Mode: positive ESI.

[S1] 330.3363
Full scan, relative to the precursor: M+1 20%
51.0465  1; 53.9704  1; 57.0000  1; 57.0708  11 = C4H9+; 70.0659  20; 71.0862  3 = C5H11+;
74.1002  1; 84.9602  1; 85.1017  1 = C6H13+; 88.0762  25; 98.9847  15; 102.0919  8;
106.0868  11; 209.8794  1; 312.3273  9 = C20H42NO+ (H2O lost); 330.3365  100 = C20H44NO2+ (precursor)
Assignment: Composition C20H44NO2+; not identified further. (p = 1.00). RT = 6.5 min Collision energy 30.

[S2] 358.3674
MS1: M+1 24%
57.0681  2; 57.0707  6 = C4H9+; 70.0659  20; 71.0863  3 = C5H11+; 80.1077  2; 88.0765  24;
102.0919  4; 106.0866  6; 164.9225  3; 164.9736  3; 262.9032  3; 358.3679  100 = C22H48NO2+ (precursor)
Assignment: Composition C22H48NO2+; not identified further. (p = 1.00). RT = 7.4 min Collision energy 30.

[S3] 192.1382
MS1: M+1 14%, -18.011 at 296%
72.0452  5 = C3H6NO+; 100.0763  4 = C5H10NO+ (C7H8 lost); 109.0653  3; 119.0496  100 = C8H7O+ (C4H11N lost); 128.0194  4; 163.0455  3;
192.1386  30 = C12H18NO+ (precursor)
Assignment: Composition C12H18NO+; not identified further. (p = 1.00). RT = 5.2 min Collision energy 30.

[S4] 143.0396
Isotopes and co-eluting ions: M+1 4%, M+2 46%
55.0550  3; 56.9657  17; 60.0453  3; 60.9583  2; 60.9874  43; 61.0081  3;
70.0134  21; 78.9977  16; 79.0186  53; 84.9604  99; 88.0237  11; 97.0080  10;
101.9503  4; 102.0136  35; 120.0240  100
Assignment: Not annotated. RT = 6.3 min Collision energy 30.

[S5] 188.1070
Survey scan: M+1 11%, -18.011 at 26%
91.9159  13; 97.9445  13; 145.0885  74 = C10H11N+•; 164.9946  22; 165.0512  13; 173.0837  100 = C11H11NO+•;
188.1072  56 = C12H14NO+ (precursor)
Assignment: Composition C12H14NO+; not identified further. (p = 0.98). RT = 9.6 min Collision energy 30.

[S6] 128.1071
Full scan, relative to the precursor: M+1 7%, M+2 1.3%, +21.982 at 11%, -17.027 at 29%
55.0551  48 = C4H7+ (C3H7NO lost); 69.0705  13 = C5H9+ (C2H5NO lost); 83.0863  100 = C6H11+ (CH3NO lost); 86.0973  30 = C5H12N+ (C2H2O lost); 112.0762  9 = C6H10NO+ (CH4 lost); 128.1073  82 = C7H14NO+ (precursor)
Assignment: Composition C7H14NO+; not identified further. (p = 0.99). RT = 9.3 min Collision energy 30.

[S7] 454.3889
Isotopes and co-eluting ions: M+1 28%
60.0815  11 = C3H10N+; 85.0291  100 = C4H5O2+; 454.3881  14 = C27H52NO4+ (precursor)
Assignment: Composition C27H52NO4+; not identified further. (p = 1.00). RT = 8.0 min Collision energy 30.

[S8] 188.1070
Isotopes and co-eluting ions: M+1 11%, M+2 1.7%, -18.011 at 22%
145.0889  75 = C10H11N+•; 164.9938  22; 173.0838  100 = C11H11NO+•; 175.9283  12; 188.1072  50 = C12H14NO+ (precursor)
Assignment: Composition C12H14NO+; not identified further. (p = 0.96). RT = 9.2 min Collision energy 30.

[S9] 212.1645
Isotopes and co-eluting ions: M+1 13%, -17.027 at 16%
52.9939  14; 55.0551  15 = C4H7+; 57.0707  16 = C4H9+; 69.0707  96 = C5H9+; 81.0708  29 = C6H9+; 83.0863  100 = C6H11+;
93.0704  79 = C7H9+; 95.0865  23 = C7H11+; 107.0863  42 = C8H11+; 121.1015  28 = C9H13+ (C3H9NO2 lost); 165.0007  44; 166.1591  91 = C11H20N+ (CH2O2 lost);
191.9827  20; 212.1652  34 = C12H22NO2+ (precursor)
Assignment: Composition C12H22NO2+; not identified further. (p = 1.00). RT = 3.8 min Collision energy 30.

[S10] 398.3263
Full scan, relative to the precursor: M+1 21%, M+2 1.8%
57.0344  2; 60.0816  9 = C3H10N+; 85.0291  100 = C4H5O2+; 86.0973  2; 164.9806  3; 398.3261  15 = C23H44NO4+ (precursor)
Assignment: Composition C23H44NO4+; not identified further. (p = 1.00). RT = 6.4 min Collision energy 30.

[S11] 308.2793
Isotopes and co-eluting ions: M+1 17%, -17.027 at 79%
57.0707  13 = C4H9+; 66.0660  6; 71.0864  30 = C5H11+; 85.1022  10 = C6H13+; 89.0603  100; 133.0866  9;
138.8477  6; 151.0968  10 = C6H15O4+; 164.9852  9; 245.0723  8
Assignment: Ion C16H38NO4+, likely [M+NH4]+ of C16H34O4; structure open. (p = 0.94). RT = 8.2 min Collision energy 30.
Possible structures for C16H34O4 [M+NH4]+ (probability): 2-[2-(2-decoxyethoxy)ethoxy]ethanol, CCCCCCCCCCOCCOCCOCCO 0.48 | other 0.52

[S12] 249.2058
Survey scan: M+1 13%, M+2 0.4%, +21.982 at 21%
57.0708  17 = C4H9+; 59.0500  100 = C3H7O+; 84.9605  4; 164.9381  2; 164.9890  4; 165.0354  2;
174.9009  3
Assignment: Composition C13H29O4+; not identified further. Likely class: Organooxygen compounds. (p = 0.98). RT = 5.7 min Collision energy 30.

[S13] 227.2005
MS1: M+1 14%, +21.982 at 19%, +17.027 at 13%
69.0708  61 = C5H9+; 81.0709  14 = C6H9+; 83.0859  16 = C6H11+; 84.9604  18; 85.0652  20 = C5H9O+; 93.0707  14 = C7H9+;
95.0860  100 = C7H11+; 107.0860  34 = C8H11+; 109.1016  89 = C8H13+; 121.1016  58 = C9H13+; 123.1170  28 = C9H15+; 149.1329  18 = C11H17+ (C3H10O2 lost);
151.1486  19 = C11H19+ (C3H8O2 lost); 164.9542  15; 164.9823  28
Assignment: Ion C14H27O2+, likely [M+H]+ of C14H26O2; structure open. (p = 0.94). RT = 7.0 min Collision energy 30.

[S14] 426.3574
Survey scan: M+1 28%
57.0344  3; 60.0817  11 = C3H10N+; 69.0707  2; 85.0291  100 = C4H5O2+; 144.1020  2; 426.3579  17 = C25H48NO4+ (precursor)
Assignment: Composition C25H48NO4+; not identified further. Likely class: Fatty Acyls. (p = 1.00). RT = 7.2 min Collision energy 30.

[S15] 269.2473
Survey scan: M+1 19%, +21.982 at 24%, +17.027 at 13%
50.0613  8; 54.0401  9; 55.0551  10 = C4H7+; 57.0708  10 = C4H9+; 67.0549  16 = C5H7+; 69.0707  84 = C5H9+;
81.0705  14 = C6H9+; 83.0862  20 = C6H11+; 87.0889  10; 93.0706  9 = C7H9+; 95.0858  20 = C7H11+; 107.0859  17 = C8H11+;
109.1014  100 = C8H13+; 111.1175  10 = C8H15+; 121.1011  18 = C9H13+; 123.1172  54 = C9H15+; 135.1168  14 = C10H15+; 137.1331  12 = C10H17+;
150.1369  9; 164.9892  24; 165.8296  9
Assignment: Composition C17H33O2+; not identified further. (p = 1.00). RT = 8.7 min Collision energy 30.

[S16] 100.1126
55.0551  69 = C4H7+ (C2H7N lost); 58.0294  15; 60.0453  16; 69.0343  18; 82.0658  4; 83.0862  100 = C6H11+ (NH3 lost);
100.1126  21 = C6H14N+ (precursor)
Assignment: Composition C6H14N+; not identified further. (p = 1.00). RT = 9.7 min Collision energy 30.

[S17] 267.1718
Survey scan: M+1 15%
98.9847  100 = H4O4P+; 151.1358  2; 152.1014  2
Assignment: Composition C12H28O4P+; not identified further. (p = 0.99). RT = 7.9 min Collision energy 30.
Possible structures for C12H27O4P [M+H]+ (probability): Tributyl phosphate, CCCCOP(=O)(OCCCC)OCCCC 0.30 | Triisobutyl phosphate, CC(C)COP(=O)(OCC(C)C)OCC(C)C 0.07 | other 0.63

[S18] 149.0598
65.0394  41 = C5H5+ (C4H4O2 lost); 80.0264  6; 89.9407  3; 92.0458  2; 93.0340  18 = C6H5O+ (C3H4O lost); 98.0370  5;
105.0340  49 = C7H5O+ (C2H4O lost); 109.0111  14; 111.0442  4; 121.0288  100 = C7H5O2+ (C2H4 lost); 122.0319  3; 138.0765  2;
149.0599  35 = C9H9O2+ (precursor)
Assignment: Composition C9H9O2+; not identified further. (p = 1.00). RT = 7.2 min Collision energy 30.
Possible structures for C9H10O3 [M+H-H2O]+ (probability): Ethyl salicylate, CCOC(=O)c1ccccc1O 0.36 | 2-Ethoxybenzoic acid, CCOc1ccccc1C(=O)O 0.03 | other 0.61

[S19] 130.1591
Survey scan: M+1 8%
57.0708  31 = C4H9+ (C4H11N lost); 72.0452  2; 74.0972  36 = C4H12N+ (C4H8 lost); 88.0763  13; 89.0717  3; 101.9342  1;
112.9676  5; 130.1593  100 = C8H20N+ (precursor)
Assignment: Composition C8H20N+; not identified further. (p = 0.99). RT = 9.4 min Collision energy 30.

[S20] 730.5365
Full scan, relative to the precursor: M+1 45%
60.0816  7 = C3H10N+; 71.0737  2; 86.0971  39 = C5H12N+; 104.1073  2; 125.0001  19 = C2H6O4P+; 184.0736  100 = C5H15NO4P+
Assignment: phosphatidylcholine; PC 32:2; C40H76NO8P; [M+H]+. Sum composition; the individual chains are not resolved. RT = 9.7 min Collision energy 30.

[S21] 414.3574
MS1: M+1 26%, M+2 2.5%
57.0709  3; 60.0816  7 = C3H10N+; 85.0291  100 = C4H5O2+; 119.0859  30 = C9H11+; 414.3579  19 = C24H48NO4+ (precursor)
Assignment: Composition C24H48NO4+; not identified further. Likely class: Fatty Acyls. (p = 1.00). RT = 7.4 min Collision energy 30.

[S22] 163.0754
53.0395  21 = C4H5+; 77.0394  4 = C6H5+ (C4H6O2 lost); 79.0550  16 = C6H7+ (C4H4O2 lost); 80.0503  3; 82.0146  12; 92.0263  5;
92.9348  2; 95.0498  6 = C6H7O+ (C4H4O lost); 100.0247  6; 105.0340  100 = C7H5O+ (C3H6O lost); 106.0655  15; 117.0576  11;
120.0812  4; 121.0650  5 = C8H9O+ (C2H2O lost); 122.0967  3; 130.0654  40; 132.0809  41; 133.0286  89 = C8H5O2+ (C2H6 lost);
134.0322  3; 135.0442  75 = C8H7O2+ (C2H4 lost); 149.0294  4; 163.0754  5 = C10H11O2+ (precursor)
Assignment: Composition C10H11O2+; not identified further. (p = 0.99). RT = 8.4 min Collision energy 30.
Possible structures (probability): Ethyl 4-methoxybenzoate, CCOC(=O)c1ccc(OC)cc1 as [M+H-H2O]+ 0.30 | Allyl benzoate, C=CCOC(=O)c1ccccc1 as [M+H]+ 0.13 | Ethyl 2-methoxybenzoate, CCOC(=O)c1ccccc1OC as [M+H-H2O]+ 0.04 | other 0.53

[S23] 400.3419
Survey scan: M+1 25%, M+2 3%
57.0344  3; 57.0707  2; 60.0816  9 = C3H10N+; 85.0291  100 = C4H5O2+; 144.1019  3; 400.3420  15 = C23H46NO4+ (precursor)
Assignment: Composition C23H46NO4+; not identified further. Likely class: Fatty Acyls. (p = 1.00). RT = 7.0 min Collision energy 30.

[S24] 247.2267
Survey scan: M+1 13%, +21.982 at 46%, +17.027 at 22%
57.0708  57 = C4H9+; 85.1021  25 = C6H13+; 89.0602  100; 131.0391  33; 164.9878  54
Assignment: Composition C14H31O3+; not identified further. (p = 0.92). RT = 8.3 min Collision energy 30.
Possible structures for C14H30O3 [M+H]+ (probability): 2-(2-decoxyethoxy)ethanol, CCCCCCCCCCOCCOCCO 0.12 | 1-[2-(2-butoxyethoxy)ethoxy]hexane, CCCCCCOCCOCCOCCCC 0.07 | 2-[2-(8-methylnonoxy)ethoxy]ethanol, CC(C)CCCCCCCOCCOCCO 0.07 | other 0.74

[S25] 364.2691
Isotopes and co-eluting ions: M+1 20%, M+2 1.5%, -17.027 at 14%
71.0863  17 = C5H11+; 101.0600  2; 143.1068  100 = C8H15O2+; 164.9850  3; 165.0407  2
Assignment: Ion C18H38NO6+, likely [M+NH4]+ of C18H34O6; structure open. (p = 0.88). RT = 8.6 min Collision energy 30.
Possible structures for C18H34O6 [M+NH4]+ (probability): CCC(CC)C(=O)OCCOCCOCCOC(=O)C(CC)CC 0.10 | CCC(C)(C)C(=O)OCCOCCOCCOC(=O)C(C)(C)CC 0.07 | other 0.83

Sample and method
Sample origin: Homo sapiens
Instrument: Thermo Q Exactive Orbitrap
Sample: material: cultured cells; time: 24 h; method: positive mode, reversed phase; strain: T24 bladder cancer cell line; treatment: Hypoxia plus glucose restriction; sample source: T24 cells
Project: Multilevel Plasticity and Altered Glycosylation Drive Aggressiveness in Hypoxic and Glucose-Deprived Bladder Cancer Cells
